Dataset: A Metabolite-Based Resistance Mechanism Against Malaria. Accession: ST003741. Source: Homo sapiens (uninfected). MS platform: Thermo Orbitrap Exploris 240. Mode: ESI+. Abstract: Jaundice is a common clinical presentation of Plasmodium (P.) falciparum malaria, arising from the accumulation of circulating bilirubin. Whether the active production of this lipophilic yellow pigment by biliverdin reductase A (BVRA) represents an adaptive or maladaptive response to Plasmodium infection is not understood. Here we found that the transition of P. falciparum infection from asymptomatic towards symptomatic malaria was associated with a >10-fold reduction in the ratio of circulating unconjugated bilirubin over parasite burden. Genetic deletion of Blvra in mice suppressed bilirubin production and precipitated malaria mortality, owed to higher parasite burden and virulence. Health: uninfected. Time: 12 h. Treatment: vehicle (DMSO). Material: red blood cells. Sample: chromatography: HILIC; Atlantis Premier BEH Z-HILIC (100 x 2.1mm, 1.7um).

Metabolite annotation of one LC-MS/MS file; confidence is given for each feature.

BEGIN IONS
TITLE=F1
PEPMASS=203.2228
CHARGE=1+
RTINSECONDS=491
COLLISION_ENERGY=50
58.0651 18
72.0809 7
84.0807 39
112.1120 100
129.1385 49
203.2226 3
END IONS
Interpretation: Putatively Spermine (C10H26N4, [M+H]+): N(CCCN)CCCCNCCCN. Class: Organic nitrogen compounds > Organonitrogen compounds.

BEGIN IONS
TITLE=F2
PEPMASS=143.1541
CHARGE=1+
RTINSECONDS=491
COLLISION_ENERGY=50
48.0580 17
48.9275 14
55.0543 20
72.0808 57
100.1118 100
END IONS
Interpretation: Fragments: 100.1118 C6H14N+, 72.0808 C4H10N+, 55.0543 C4H7+. Composition C8H19N2+; not identified further. Estimated probability 1.00.

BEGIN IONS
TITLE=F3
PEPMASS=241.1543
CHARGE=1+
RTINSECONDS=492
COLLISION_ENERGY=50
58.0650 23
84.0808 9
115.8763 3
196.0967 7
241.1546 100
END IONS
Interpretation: Assigned ions: 196.0967 C10H14NO3+, 84.0808 C5H10N+, 58.0650 C3H8N+. Composition C12H21N2O3+; not identified further. Estimated probability 0.99.

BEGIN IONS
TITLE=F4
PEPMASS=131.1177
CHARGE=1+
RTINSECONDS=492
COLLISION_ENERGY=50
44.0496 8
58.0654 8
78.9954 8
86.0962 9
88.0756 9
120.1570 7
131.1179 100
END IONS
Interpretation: Fragment formulas: 88.0756 C4H10NO+, 86.0962 C5H12N+, 44.0496 C2H6N+. Composition C6H15N2O+; not identified further. Estimated probability 0.95.
Ranked candidates for C6H14N2O [M+H]+: isoleucinamide, CCC(C)C(N)C(N)=O 14% | other 86%

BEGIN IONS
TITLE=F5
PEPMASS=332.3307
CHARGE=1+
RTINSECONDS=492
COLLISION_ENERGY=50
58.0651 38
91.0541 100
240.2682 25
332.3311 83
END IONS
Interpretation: Peaks explained: 240.2682 C16H34N+, 91.0541 C7H7+, 58.0651 C3H8N+. Composition C23H42N+; not identified further. Class: Benzene and substituted derivatives. Estimated probability 1.00.

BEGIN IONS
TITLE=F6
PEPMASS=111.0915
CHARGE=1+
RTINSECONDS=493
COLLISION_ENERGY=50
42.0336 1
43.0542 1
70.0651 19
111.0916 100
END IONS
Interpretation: Composition C6H11N2+; not identified further. Estimated probability 0.99.

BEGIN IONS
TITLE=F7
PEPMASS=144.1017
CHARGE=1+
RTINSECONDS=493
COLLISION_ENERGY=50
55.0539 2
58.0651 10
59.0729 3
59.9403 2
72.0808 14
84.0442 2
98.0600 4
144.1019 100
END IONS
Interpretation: Fragments: 72.0808 C4H10N+, 58.0651 C3H8N+. Composition C7H14NO2+; not identified further. Estimated probability 1.00.

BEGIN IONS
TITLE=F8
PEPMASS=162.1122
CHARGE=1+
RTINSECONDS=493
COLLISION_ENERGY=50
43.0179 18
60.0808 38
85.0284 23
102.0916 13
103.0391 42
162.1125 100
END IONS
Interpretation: Fragment formulas: 103.0391 C4H7O3+, 60.0808 C3H10N+. Composition C7H16NO3+; not identified further. Class: Organonitrogen compounds. Estimated probability 1.00.

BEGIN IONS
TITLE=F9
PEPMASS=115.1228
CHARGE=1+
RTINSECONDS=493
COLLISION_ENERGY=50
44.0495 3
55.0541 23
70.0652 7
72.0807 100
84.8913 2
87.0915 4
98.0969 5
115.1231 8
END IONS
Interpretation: Main product ions: 72.0807 C4H10N+, 55.0541 C4H7+. Likely formula C6H14N2 ([M+H]+, ion C6H15N2+). Estimated probability 0.74.
Ranked candidates for C6H14N2 [M+H]+: 2,4,5-trimethylimidazolidine, CC1NC(C)C(C)N1 5% | 2-methyl-1,3-diazepane, CC1NCCCCN1 4% | N'-ethenylbutane-1,4-diamine, C=CNCCCCN 4% | 2-(aziridin-1-yl)-2-methylpropan-1-amine, CC(C)(CN)N1CC1 3% | other 84%

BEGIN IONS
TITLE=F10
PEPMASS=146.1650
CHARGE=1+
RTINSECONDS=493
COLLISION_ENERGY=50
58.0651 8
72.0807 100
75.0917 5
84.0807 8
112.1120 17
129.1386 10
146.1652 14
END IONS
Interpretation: Neutral losses: H3N (ammonia) to 129.1386. [M+H]+ of spermidine (C7H19N3); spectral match. NCCCCNCCCN. Class: Organonitrogen compounds.

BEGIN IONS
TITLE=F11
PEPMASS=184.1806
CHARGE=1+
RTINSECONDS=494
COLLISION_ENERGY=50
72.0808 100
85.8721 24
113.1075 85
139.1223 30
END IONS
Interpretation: Peaks explained: 139.1223 C8H15N2+, 113.1075 C6H13N2+, 72.0808 C4H10N+. Composition C10H22N3+; not identified further. Estimated probability 1.00.

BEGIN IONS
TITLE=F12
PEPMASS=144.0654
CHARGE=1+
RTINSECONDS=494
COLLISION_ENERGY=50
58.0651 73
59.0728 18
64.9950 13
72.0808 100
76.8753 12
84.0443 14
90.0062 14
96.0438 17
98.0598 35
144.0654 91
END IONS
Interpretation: Fragments: 72.0808 C4H10N+, 58.0651 C3H8N+. Composition C6H10NO3+; not identified further. Estimated probability 0.97.

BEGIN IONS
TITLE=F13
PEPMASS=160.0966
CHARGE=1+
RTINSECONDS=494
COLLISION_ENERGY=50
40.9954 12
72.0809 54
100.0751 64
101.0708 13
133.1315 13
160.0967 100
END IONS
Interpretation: Main product ions: 100.0751 C5H10NO+, 72.0809 C4H10N+. Composition C7H14NO3+; not identified further. Class: Carboxylic acids and derivatives. Estimated probability 0.98.
Ranked candidates for C7H13NO3 [M+H]+: 3-morpholin-4-ylpropanoic acid, O=C(O)CCN1CCOCC1 10% | (1-amino-2-methyl-1-oxobutan-2-yl) acetate, CCC(C)(OC(C)=O)C(N)=O 3% | other 87%

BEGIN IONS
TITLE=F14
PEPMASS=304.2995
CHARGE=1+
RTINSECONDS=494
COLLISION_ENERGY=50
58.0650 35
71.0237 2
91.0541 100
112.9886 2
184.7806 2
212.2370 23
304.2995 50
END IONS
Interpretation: Peaks explained: 212.2370 C14H30N+, 91.0541 C7H7+, 58.0650 C3H8N+. Benzododecinium, CCCCCCCCCCCC[N+](C)(C)Cc1ccccc1 or a close isomer (C21H38N, [M]+). Class: Benzene and substituted derivatives. Estimated probability 0.97.
Ranked candidates for C21H38N [M]+: Benzododecinium, CCCCCCCCCCCC[N+](C)(C)Cc1ccccc1 97% | other 3%

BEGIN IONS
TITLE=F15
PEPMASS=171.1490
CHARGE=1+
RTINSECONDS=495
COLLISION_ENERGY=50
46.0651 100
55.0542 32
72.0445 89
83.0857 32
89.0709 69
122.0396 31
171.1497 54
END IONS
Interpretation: Fragment formulas: 72.0445 C3H6NO+, 46.0651 C2H8N+. [M+H]+ of C9H18N2O: 3-Cyclohexyl-1,1-dimethylurea, CN(C)C(=O)NC1CCCCC1. Class: Organic carbonic acids and derivatives. Estimated probability 0.92.
Ranked candidates for C9H18N2O [M+H]+: 3-Cyclohexyl-1,1-dimethylurea, CN(C)C(=O)NC1CCCCC1 92% | other 8%

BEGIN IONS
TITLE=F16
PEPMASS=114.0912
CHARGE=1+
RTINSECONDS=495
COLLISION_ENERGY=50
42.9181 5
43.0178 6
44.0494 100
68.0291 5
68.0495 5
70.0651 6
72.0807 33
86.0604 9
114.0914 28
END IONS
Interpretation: Peaks explained: 86.0604 C4H8NO+, 72.0807 C4H10N+, 44.0494 C2H6N+. Composition C6H12NO+; not identified further. Estimated probability 0.97.

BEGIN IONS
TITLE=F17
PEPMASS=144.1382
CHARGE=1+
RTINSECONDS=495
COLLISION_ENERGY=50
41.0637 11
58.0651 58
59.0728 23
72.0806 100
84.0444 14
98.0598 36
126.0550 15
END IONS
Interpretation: Peaks explained: 72.0806 C4H10N+, 58.0651 C3H8N+. Composition C8H18NO+; not identified further. Estimated probability 1.00.
Ranked candidates for C8H18NO [M]+: Butyro-betaine, CCCC(=O)C[N+](C)(C)C 7% | CC(=O)C(C)C[N+](C)(C)C (in silico) 3% | CCC(=O)C(C)[N+](C)(C)C (in silico) 3% | other 87%

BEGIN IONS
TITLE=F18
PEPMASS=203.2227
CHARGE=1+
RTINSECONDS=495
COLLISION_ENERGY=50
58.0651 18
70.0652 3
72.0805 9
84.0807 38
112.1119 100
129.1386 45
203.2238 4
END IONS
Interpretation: Peaks explained: 129.1386 C7H17N2+, 84.0807 C5H10N+, 72.0805 C4H10N+, 58.0651 C3H8N+. [M+H]+ of Spermine (C10H26N4); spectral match. NCCCNCCCCNCCCN. Class: Organic nitrogen compounds / Organonitrogen compounds.

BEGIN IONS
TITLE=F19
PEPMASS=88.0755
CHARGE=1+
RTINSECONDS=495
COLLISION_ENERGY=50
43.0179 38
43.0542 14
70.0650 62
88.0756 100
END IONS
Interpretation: Likely formula C4H9NO ([M+H]+, ion C4H10NO+). Estimated probability 0.93.

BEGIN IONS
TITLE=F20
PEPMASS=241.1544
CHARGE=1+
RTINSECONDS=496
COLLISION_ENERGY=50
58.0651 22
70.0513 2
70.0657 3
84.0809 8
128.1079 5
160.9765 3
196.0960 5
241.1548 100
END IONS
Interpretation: Fragment formulas: 196.0960 C10H14NO3+, 84.0809 C5H10N+, 58.0651 C3H8N+. Composition C12H21N2O3+; not identified further. Class: Carboxylic acids and derivatives. Estimated probability 1.00.
Ranked candidates: N,N-dimethyl-prolyl-proline, C[N+]1(C)CCCC1C(=O)N1CCCC1C(=O)O as [M]+ 30% | CN(C)CCC=CC(=O)N1CCCC1C(=O)O as [M+H]+ (in silico) 3% | other 67%

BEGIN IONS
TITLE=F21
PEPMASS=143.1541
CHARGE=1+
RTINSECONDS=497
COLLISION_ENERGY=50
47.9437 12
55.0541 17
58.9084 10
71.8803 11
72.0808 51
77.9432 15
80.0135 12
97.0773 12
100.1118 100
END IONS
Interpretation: Fragment formulas: 100.1118 C6H14N+, 72.0808 C4H10N+, 55.0541 C4H7+. Composition C8H19N2+; not identified further. Estimated probability 1.00.

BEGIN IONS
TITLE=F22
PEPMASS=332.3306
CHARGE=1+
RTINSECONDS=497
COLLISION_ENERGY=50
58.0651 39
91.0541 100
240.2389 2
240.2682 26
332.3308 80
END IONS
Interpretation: Assigned ions: 240.2682 C16H34N+, 91.0541 C7H7+, 58.0651 C3H8N+. Composition C23H42N+; not identified further. Class: Benzene and substituted derivatives. Estimated probability 1.00.

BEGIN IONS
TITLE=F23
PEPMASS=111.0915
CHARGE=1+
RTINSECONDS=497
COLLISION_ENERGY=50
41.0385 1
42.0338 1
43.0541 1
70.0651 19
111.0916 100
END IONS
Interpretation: Fragment formulas: 70.0651 C4H8N+, 43.0541 C3H7+, 42.0338 C2H4N+. Composition C6H11N2+; not identified further. Estimated probability 0.99.

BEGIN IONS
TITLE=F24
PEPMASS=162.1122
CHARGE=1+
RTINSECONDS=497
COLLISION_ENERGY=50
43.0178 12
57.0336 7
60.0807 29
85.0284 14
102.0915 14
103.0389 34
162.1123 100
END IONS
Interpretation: Main product ions: 103.0389 C4H7O3+, 102.0915 C5H12NO+, 85.0284 C4H5O2+, 60.0807 C3H10N+, 57.0336 C3H5O+, 43.0178 C2H3O+. Composition C7H16NO3+; not identified further. Class: Organonitrogen compounds. Estimated probability 1.00.

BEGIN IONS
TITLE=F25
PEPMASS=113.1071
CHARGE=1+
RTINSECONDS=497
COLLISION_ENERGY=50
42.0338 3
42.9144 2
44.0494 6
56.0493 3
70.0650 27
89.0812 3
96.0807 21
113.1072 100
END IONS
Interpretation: Assigned ions: 96.0807 C6H10N+, 70.0650 C4H8N+, 56.0493 C3H6N+, 44.0494 C2H6N+, 42.0338 C2H4N+. Composition C6H13N2+; not identified further. Estimated probability 1.00.

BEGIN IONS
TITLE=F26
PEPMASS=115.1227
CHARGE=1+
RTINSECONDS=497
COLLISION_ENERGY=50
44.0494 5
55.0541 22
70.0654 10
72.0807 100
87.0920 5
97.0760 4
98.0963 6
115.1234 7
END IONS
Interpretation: Assigned ions: 98.0963 C6H12N+, 72.0807 C4H10N+, 70.0654 C4H8N+, 55.0541 C4H7+. Likely formula C6H14N2 ([M+H]+, ion C6H15N2+). Estimated probability 0.74.
Ranked candidates for C6H14N2 [M+H]+: 2,4,5-trimethylimidazolidine, CC1NC(C)C(C)N1 5% | 2-methyl-1,3-diazepane, CC1NCCCCN1 4% | N'-ethenylbutane-1,4-diamine, C=CNCCCCN 4% | 2-(aziridin-1-yl)-2-methylpropan-1-amine, CC(C)(CN)N1CC1 3% | other 84%

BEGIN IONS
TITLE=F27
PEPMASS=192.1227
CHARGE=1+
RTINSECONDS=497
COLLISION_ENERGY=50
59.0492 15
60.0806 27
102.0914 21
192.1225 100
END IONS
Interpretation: Fragments: 102.0914 C5H12NO+, 60.0806 C3H10N+, 59.0492 C3H7O+. Composition C8H18NO4+; not identified further. Estimated probability 0.99.

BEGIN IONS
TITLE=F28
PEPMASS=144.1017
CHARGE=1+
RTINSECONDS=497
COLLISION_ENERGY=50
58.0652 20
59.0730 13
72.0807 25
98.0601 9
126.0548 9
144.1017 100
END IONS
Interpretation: Composition C7H14NO2+; not identified further. Estimated probability 1.00.
Ranked candidates for C7H14NO2 [M]+: trimethyl-(2-oxooxolan-3-yl)azanium, C[N+](C)(C)C1CCOC1=O 15% | trimethyl(prop-2-enoyloxymethyl)azanium, C=CC(=O)OC[N+](C)(C)C 4% | (2-ethenoxy-2-oxoethyl)-trimethylazanium, C=COC(=O)C[N+](C)(C)C 4% | other 77%

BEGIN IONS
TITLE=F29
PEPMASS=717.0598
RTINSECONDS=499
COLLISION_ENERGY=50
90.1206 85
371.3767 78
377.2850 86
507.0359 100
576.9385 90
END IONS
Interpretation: Unassigned.

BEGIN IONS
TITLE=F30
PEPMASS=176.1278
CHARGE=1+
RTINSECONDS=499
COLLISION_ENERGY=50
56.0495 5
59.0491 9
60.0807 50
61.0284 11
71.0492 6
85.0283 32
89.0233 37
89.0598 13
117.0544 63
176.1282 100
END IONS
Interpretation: Main product ions: 117.0544 C5H9O3+, 85.0283 C4H5O2+, 60.0807 C3H10N+. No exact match. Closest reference: Carnitine, C[N+](C)(C)CC(O)CC(=O)O ([M]+ 162.1125), shifted by +14.0157 (+CH2). Ion formula C8H18NO3+. Treat the relationship as a lead only.
